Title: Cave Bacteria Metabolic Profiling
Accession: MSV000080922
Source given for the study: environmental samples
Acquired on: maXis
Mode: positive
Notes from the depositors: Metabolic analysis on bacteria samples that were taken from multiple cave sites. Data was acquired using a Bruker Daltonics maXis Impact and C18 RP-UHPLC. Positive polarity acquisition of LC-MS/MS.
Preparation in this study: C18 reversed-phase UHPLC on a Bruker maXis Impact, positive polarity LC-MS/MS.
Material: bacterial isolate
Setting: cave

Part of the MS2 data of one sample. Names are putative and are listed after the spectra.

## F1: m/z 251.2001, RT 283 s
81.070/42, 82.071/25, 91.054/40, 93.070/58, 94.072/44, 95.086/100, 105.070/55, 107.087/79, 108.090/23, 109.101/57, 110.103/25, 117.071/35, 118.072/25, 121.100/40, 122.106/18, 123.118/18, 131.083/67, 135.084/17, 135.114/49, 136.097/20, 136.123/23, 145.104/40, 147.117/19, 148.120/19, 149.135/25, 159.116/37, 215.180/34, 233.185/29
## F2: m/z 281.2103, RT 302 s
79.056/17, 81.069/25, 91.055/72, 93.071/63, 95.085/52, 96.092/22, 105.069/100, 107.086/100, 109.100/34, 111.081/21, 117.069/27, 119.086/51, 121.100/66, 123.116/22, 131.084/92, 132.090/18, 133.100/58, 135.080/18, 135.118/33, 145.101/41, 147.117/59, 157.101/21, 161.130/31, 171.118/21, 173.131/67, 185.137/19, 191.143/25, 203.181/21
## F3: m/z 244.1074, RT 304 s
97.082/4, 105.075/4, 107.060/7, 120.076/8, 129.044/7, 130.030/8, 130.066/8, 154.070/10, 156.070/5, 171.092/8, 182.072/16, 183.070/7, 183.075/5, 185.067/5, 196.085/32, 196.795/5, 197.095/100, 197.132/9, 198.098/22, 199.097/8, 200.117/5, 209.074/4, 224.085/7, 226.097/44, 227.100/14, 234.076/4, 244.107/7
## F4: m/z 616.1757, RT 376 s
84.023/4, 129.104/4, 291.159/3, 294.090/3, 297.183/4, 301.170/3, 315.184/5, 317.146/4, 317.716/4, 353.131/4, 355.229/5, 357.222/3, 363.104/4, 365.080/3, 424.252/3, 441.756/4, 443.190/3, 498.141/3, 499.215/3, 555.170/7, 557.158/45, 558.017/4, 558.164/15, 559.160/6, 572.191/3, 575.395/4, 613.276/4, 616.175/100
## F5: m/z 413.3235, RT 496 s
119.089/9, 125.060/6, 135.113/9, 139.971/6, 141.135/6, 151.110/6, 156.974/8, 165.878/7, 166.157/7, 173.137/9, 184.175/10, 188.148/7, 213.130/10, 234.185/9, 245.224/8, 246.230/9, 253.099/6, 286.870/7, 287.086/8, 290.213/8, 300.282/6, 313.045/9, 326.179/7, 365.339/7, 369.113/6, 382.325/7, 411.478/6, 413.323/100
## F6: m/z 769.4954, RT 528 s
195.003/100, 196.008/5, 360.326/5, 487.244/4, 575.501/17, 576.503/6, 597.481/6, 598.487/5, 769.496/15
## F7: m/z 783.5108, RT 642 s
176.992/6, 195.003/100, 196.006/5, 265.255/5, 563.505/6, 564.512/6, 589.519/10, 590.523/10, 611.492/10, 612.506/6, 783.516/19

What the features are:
F1 (251.2001): The ion is C16H27O2+.
Assigned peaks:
  81.070 = C6H9+
  91.054 = C7H7+
  93.070 = C7H9+
  95.086 = C7H11+
  105.070 = C8H9+
  107.087 = C8H11+
  109.101 = C8H13+
  117.071 = C9H9+
  121.100 = C9H13+
  123.118 = C9H15+
  147.117 = C11H15+
  215.180 = C16H23+
F2 (281.2103): Tentative composition C17H29O3+. Confidence 0.88.
Candidates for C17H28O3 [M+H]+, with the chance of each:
  CC(=O)OCC=C(C)CCC=C(CO)CCC=C(C)C (15%)
  none of these (85%)
Assigned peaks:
  79.056 = C6H7+
  81.069 = C6H9+
  91.055 = C7H7+
  93.071 = C7H9+
  95.085 = C7H11+
  105.069 = C8H9+
  107.086 = C8H11+
  109.100 = C8H13+
  111.081 = C7H11O+
  117.069 = C9H9+
  119.086 = C9H11+
  121.100 = C9H13+
  123.116 = C9H15+
  131.084 = C10H11+
  133.100 = C10H13+
  135.080 = C9H11O+
  135.118 = C10H15+
  145.101 = C11H13+
  147.117 = C11H15+
  191.143 = C13H19O+
  203.181 = C15H23+
F3 (244.1074): C13H14N3O2+; most likely C13H13N3O2 as [M+H]+. No structure assigned. Confidence 0.74.
Assigned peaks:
  107.060 = C6H7N2+
  129.044 = C8H5N2+
  130.066 = C9H8N+
  171.092 = C11H11N2+
  182.072 = C11H8N3+
  196.085 = C12H10N3+
  200.117 = C12H14N3+
  226.097 = C13H12N3O+
  244.107 = C13H14N3O2+ precursor
F4 (616.1757): Unknown.
F5 (413.3235): Unknown.
F6 (769.4954): Tentative composition C40H75NaO10P+.
Assigned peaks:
  195.003 = C3H9NaO6P+
  769.496 = C40H75NaO10P+ precursor
F7 (783.5108): C41H77NaO10P+; most likely C41H77O10P as [M+Na]+. No structure assigned. Class: Glycerophospholipids.
Assigned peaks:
  176.992 = C3H7NaO5P+
  195.003 = C3H9NaO6P+
  265.255 = C18H33O+
  783.516 = C41H77NaO10P+ precursor
